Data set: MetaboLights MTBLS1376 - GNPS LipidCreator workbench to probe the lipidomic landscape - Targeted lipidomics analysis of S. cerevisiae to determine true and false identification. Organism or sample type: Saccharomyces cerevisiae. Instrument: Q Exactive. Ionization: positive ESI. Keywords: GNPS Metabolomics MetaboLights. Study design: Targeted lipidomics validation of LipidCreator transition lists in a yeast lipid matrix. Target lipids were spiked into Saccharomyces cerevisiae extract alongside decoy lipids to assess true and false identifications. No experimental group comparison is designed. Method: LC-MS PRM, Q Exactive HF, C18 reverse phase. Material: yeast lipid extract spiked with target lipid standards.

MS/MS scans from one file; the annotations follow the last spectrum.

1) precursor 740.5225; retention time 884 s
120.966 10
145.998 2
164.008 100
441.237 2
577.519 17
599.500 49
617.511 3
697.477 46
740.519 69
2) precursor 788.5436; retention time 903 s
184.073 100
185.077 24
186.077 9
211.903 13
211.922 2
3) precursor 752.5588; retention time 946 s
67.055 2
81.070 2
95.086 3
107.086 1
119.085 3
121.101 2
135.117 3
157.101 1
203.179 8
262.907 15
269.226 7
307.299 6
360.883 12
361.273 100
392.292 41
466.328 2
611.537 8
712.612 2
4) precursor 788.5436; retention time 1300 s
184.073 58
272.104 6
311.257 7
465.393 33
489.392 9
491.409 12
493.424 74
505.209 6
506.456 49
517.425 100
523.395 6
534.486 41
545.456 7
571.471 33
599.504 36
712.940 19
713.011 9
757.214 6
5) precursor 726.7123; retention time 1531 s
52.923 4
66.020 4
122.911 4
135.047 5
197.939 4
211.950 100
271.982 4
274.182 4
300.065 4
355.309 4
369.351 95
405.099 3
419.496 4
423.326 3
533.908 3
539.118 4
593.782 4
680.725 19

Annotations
1 (740.5225): Likely formula C39H76NO8P ([M+Na]+, ion C39H76NNaO8P+).
Peaks:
  164.008 = C2H8NNaO4P+
  599.500 = C37H68NaO4+
  697.477 = C37H71NaO8P+ (loss of C2H5N)
  740.519 = C39H76NNaO8P+ precursor
2 (788.5436): Lipid PS 36:2 (C42H78NO10P, [M+H]+); chains and positions are not fixed.
Peaks:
  184.073 = C5H15NO4P+
3 (752.5588): Lipid PE O-38:5 (C43H78NO7P, [M+H]+); chains and positions are not fixed.
Peaks:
  203.179 = C15H23+
  269.226 = C20H29+
  307.299 = C21H39O+
  361.273 = C23H37O3+
  392.292 = C20H43NO4P+
4 (788.5436): Lipid: PG 36:4 (C42H75O10P, [M+NH4]+). Only the total of carbons and double bonds is known.
Peaks:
  272.104 = C12H19NO4P+
  465.393 = C29H53O4+
  491.409 = C31H55O4+
  493.424 = C31H57O4+
  517.425 = C33H57O4+
  545.456 = C35H61O4+
  571.471 = C37H63O4+
  599.504 = C39H67O4+
5 (726.7123): Level 3: CE 22:0 | C49H88O2 | [M+NH4]+.
Peaks:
  369.351 = C27H45+
